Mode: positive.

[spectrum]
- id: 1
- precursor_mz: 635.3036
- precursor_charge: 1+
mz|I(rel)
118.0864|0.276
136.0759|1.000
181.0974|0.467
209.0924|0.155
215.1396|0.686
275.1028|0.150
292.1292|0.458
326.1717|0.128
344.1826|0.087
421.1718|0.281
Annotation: Likely formula C29H42N6O10 ([M+H]+, ion C29H43N6O10+). Class: Carboxylic acids and derivatives. RT 108 s.
Assigned peaks: 118.0864 C5H12NO2+ | 136.0759 C8H10NO+ | 181.0974 C9H13N2O2+ | 209.0924 C10H13N2O3+ | 215.1396 C10H19N2O3+ | 275.1028 C14H15N2O4+ | 292.1292 C14H18N3O4+ | 326.1717 C15H24N3O5+ | 344.1826 C15H26N3O6+ | 421.1718 C19H25N4O7+
Chance of each structure for C29H42N6O10 [M+H]+: CC(C)C(NC(=O)C1CCCN1C(=O)C(CCC(=O)O)NC(=O)C(CCC(N)=O)NC(=O)C(N)Cc1ccc(O)cc1)C(=O)O (in silico) (0.23) | something else (0.77)

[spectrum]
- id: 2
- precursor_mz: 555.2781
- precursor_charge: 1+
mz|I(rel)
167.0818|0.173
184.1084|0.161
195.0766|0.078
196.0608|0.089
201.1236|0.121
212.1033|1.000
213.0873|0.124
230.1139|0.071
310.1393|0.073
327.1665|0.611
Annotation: Likely formula C24H38N6O9 ([M+H]+, ion C24H39N6O9+). Class: Polypeptides. RT 107 s.
Assigned peaks: 167.0818 C8H11N2O2+ | 184.1084 C8H14N3O2+ | 195.0766 C9H11N2O3+ | 196.0608 C9H10NO4+ | 201.1236 C9H17N2O3+ | 212.1033 C9H14N3O3+ | 213.0873 C9H13N2O4+ | 230.1139 C9H16N3O4+ | 310.1393 C14H20N3O5+ | 327.1665 C14H23N4O5+
Chance of each structure for C24H38N6O9 [M+H]+: CCC(C)C(NC(=O)C(N)CC(=O)O)C(=O)N1CCCC1C(=O)NC(CC(N)=O)C(=O)N1CCCC1C(=O)O (in silico) (0.07) | CC(C)CC(NC(=O)C(N)CC(=O)O)C(=O)N1CCCC1C(=O)NC(CC(N)=O)C(=O)N1CCCC1C(=O)O (in silico) (0.03) | something else (0.90)

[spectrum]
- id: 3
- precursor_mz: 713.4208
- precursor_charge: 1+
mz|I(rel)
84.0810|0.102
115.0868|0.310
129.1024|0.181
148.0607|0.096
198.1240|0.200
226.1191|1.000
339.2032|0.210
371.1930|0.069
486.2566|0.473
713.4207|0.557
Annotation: Likely formula C32H56N8O10 ([M+H]+, ion C32H57N8O10+). Class: Carboxylic acids and derivatives. RT 110 s.
Assigned peaks: 84.0810 C5H10N+ | 115.0868 C5H11N2O+ | 129.1024 C6H13N2O+ | 148.0607 C5H10NO4+ | 198.1240 C9H16N3O2+ | 226.1191 C10H16N3O3+ | 339.2032 C16H27N4O4+ | 371.1930 C16H27N4O6+ | 486.2566 C21H36N5O8+ | 713.4207 C32H57N8O10+ (precursor)

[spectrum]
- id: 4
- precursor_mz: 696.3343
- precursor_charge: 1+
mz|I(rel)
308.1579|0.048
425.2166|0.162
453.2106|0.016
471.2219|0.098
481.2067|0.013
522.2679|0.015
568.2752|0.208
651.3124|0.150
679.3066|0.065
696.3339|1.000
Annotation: Likely formula C32H47N7O9 ([M+Na]+, ion C32H47N7NaO9+). RT 112 s.
Assigned peaks: 308.1579 C13H23N3NaO4+ | 481.2067 C23H30N4NaO6+ | 568.2752 C27H39N5NaO7+ | 651.3124 C31H44N6NaO8+ (CH3NO lost) | 679.3066 C32H44N6NaO9+ (NH3 lost) | 696.3339 C32H47N7NaO9+ (precursor)
Chance of each structure for C32H47N7O9 [M+Na]+: CC(N)C(=O)NC(C(=O)N1CCCC1C(=O)NC(Cc1ccc(O)cc1)C(=O)N1CCCC1C(=O)NC(CCC(N)=O)C(=O)O)C(C)C (0.43) | CC(=O)NCCCCC(N)C(=O)N1CCCC1C(=O)NC(Cc1ccc(O)cc1)C(=O)N1CCCC1C(=O)NC(CCC(N)=O)C(=O)O (in silico) (0.05) | something else (0.52)

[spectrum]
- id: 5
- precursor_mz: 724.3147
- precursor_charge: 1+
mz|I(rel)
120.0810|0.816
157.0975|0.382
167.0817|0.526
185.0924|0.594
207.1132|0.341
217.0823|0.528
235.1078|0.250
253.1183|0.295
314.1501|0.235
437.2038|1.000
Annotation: Likely formula C31H45N7O13 ([M+H]+, ion C31H46N7O13+). RT 109 s.
Assigned peaks: 120.0810 C8H10N+ | 157.0975 C7H13N2O2+ | 167.0817 C8H11N2O2+ | 185.0924 C8H13N2O3+ | 207.1132 C11H15N2O2+ | 217.0823 C8H13N2O5+ | 235.1078 C12H15N2O3+ | 253.1183 C12H17N2O4+ | 314.1501 C17H20N3O3+ | 437.2038 C20H29N4O7+

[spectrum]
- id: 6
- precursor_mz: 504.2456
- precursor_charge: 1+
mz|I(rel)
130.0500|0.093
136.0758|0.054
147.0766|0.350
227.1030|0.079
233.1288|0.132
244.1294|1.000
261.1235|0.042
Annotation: The ion is C24H34N5O7+. RT 113 s.
Assigned peaks: 130.0500 C5H8NO3+ | 136.0758 C8H10NO+ | 147.0766 C5H11N2O3+ | 227.1030 C10H15N2O4+ | 233.1288 C13H17N2O2+ | 244.1294 C10H18N3O4+ | 261.1235 C14H17N2O3+

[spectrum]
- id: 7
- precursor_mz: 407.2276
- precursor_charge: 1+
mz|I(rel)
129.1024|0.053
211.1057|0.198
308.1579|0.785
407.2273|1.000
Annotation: Likely formula C18H32N4O5 ([M+Na]+, ion C18H32N4NaO5+). RT 112 s.
Assigned peaks: 129.1024 C6H13N2O+ | 211.1057 C8H16N2NaO3+ | 308.1579 C13H23N3NaO4+ (C5H9NO lost) | 407.2273 C18H32N4NaO5+ (precursor)
Chance of each structure for C18H32N4O5 [M+Na]+: CCC(C)C(N)C(=O)NCC(=O)N1CCCC1C(=O)NC(C(=O)O)C(C)C (in silico) (0.12) | CC(C)CC(N)C(=O)NCC(=O)N1CCCC1C(=O)NC(C(=O)O)C(C)C (in silico) (0.12) | something else (0.76)

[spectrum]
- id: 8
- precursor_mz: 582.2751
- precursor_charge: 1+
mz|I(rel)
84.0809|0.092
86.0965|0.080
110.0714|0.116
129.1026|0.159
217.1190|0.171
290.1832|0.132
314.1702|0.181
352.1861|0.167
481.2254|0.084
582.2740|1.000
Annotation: Likely formula C24H41N5O10 ([M+Na]+, ion C24H41N5NaO10+). RT 110 s.
Assigned peaks: 84.0809 C5H10N+ | 86.0965 C5H12N+ | 110.0714 C5H8N3+ | 129.1026 C6H13N2O+ | 217.1190 C9H17N2O4+ | 290.1832 C11H24N5O4+ | 582.2740 C24H41N5NaO10+ (precursor)

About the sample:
Organism: Bacillus subtilis
Acquired on: Q Exactive
Study design: Bacillus subtilis ALBA01 was compared before (pre-ST) and after (post-ST) coculture with the soil fungus Setophoma terrestris, along with a B. subtilis 3610 wild type and a surfactin (srfAA) knockout. Cells and cell-free supernatants were profiled by LC-MS/MS to find metabolite differences, notably lipopeptides.
Preparation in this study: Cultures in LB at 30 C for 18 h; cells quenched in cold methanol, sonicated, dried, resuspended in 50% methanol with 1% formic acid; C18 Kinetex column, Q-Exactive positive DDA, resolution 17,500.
Medium: LB
Data set: Bacilus subtilis fungus interaction II
